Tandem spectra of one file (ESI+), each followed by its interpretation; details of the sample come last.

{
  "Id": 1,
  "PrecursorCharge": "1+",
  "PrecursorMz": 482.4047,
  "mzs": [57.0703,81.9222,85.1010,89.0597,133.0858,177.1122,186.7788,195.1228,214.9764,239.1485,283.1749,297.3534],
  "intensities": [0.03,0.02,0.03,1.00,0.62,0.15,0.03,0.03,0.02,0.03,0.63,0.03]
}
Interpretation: Likely formula C25H52O7 ([M+NH4]+, ion C25H56NO7+). (p = 0.93). RT = 11.6 min.
Chance of each structure for C25H52O7 [M+NH4]+: CCCCCCCCCCCCCOCCOCCOCCOCCOCCOCCO 0.28; CCCCCCCCCCCC(C)OCCOCCOCCOCCOCCOCCO (in silico) 0.06; not listed 0.66

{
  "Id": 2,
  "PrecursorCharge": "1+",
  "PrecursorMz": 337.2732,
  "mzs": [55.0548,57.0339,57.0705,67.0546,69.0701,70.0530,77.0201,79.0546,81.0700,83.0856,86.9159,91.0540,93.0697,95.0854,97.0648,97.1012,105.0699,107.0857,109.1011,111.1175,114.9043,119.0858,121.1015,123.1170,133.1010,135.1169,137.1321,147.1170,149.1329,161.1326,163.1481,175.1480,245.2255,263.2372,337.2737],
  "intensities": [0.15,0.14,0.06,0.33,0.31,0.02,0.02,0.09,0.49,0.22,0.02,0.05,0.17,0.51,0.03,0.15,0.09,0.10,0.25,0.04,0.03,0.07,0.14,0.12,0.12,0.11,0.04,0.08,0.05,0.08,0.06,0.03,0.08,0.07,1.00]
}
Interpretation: Peaks explained: 95.0854 C7H11+, 81.0700 C6H9+, 67.0546 C5H7+. Ion formula C21H37O3+; adduct and structure open. (p = 1.00). RT = 11.6 min

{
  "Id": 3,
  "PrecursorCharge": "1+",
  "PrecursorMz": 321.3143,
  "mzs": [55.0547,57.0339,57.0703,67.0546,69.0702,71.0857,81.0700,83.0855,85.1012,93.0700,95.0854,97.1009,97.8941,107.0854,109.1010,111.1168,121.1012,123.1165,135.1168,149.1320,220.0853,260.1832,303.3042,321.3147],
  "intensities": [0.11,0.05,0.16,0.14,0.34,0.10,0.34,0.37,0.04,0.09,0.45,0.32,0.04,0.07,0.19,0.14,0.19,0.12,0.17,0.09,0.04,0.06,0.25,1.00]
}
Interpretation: Ion formula C22H41O+; adduct and structure open. Class: Fatty Acyls. May be an in-source fragment. (p = 1.00). RT = 12.8 min

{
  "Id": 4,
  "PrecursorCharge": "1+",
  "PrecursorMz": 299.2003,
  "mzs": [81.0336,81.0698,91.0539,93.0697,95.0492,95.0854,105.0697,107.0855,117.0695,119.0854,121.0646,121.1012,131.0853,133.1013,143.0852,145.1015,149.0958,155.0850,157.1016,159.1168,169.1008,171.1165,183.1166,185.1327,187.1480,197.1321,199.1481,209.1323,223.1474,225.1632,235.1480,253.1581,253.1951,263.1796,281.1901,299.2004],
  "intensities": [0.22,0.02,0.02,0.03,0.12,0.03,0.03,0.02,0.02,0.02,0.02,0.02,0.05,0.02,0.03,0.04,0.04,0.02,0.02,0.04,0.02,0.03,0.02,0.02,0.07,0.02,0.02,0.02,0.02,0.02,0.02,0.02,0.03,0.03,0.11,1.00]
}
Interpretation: Fragment formulas: 281.1901 C20H25O+, 187.1480 C14H19+, 149.0958 C10H13O+, 131.0853 C10H11+, 95.0492 C6H7O+, 81.0336 C5H5O+. Ion formula C20H27O2+; adduct and structure open. (p = 1.00). RT = 11.2 min

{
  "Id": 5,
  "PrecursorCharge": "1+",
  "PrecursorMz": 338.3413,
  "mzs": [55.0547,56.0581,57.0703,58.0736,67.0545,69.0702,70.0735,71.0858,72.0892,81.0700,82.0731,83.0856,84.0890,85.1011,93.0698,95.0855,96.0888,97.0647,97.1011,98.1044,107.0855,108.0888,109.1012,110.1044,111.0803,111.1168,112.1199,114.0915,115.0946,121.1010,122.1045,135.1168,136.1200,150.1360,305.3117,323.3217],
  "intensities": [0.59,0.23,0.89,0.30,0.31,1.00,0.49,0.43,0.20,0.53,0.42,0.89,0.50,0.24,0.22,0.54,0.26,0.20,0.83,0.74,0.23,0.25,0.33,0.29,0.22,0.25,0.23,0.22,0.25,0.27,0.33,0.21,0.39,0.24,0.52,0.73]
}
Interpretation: Fragment formulas: 83.0856 C6H11+, 69.0702 C5H9+, 57.0703 C4H9+. Ion formula C22H44NO+; adduct and structure open. May be an in-source fragment. (p = 1.00). RT = 12.8 min

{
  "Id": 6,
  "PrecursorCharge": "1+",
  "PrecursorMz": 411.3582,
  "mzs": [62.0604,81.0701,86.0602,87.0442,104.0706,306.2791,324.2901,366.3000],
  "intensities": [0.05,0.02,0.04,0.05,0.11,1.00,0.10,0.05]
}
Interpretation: Fragment formulas: 366.3000 C22H40NO3+, 324.2901 C20H38NO2+, 306.2791 C20H36NO+, 104.0706 C4H10NO2+, 87.0442 C4H7O2+, 62.0604 C2H8NO+. Formula C24H46N2O3 ([M+H]+), rings plus double bonds: 3. No structure assigned. RT = 11.8 min

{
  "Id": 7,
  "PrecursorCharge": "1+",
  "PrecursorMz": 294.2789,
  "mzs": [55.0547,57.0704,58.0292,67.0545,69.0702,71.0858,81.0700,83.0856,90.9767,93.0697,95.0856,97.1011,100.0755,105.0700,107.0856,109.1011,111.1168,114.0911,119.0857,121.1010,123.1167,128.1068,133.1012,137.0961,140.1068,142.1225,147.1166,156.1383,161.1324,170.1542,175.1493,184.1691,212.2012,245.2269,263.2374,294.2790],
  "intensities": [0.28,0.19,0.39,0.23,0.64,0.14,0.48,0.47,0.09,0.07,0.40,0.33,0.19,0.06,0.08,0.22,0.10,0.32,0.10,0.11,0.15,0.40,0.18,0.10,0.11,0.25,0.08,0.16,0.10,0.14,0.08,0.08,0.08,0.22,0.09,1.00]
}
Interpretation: Main product ions: 95.0856 C7H11+, 83.0856 C6H11+, 81.0700 C6H9+, 69.0702 C5H9+. Ion formula C19H36NO+; adduct and structure open. (p = 0.99). RT = 11.7 min

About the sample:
Species: Paenibacillus peoriae
Instrument: Q Exactive
Preparation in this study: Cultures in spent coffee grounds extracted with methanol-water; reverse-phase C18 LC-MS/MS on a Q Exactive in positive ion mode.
Method: C18 positive mode Q Exactive
Treatment: inoculated with Paenibacillus
Material: spent coffee grounds
Time: 2 days
Extract: methanol-water 1:1
Study: Paenibacillus in spent coffee grounds
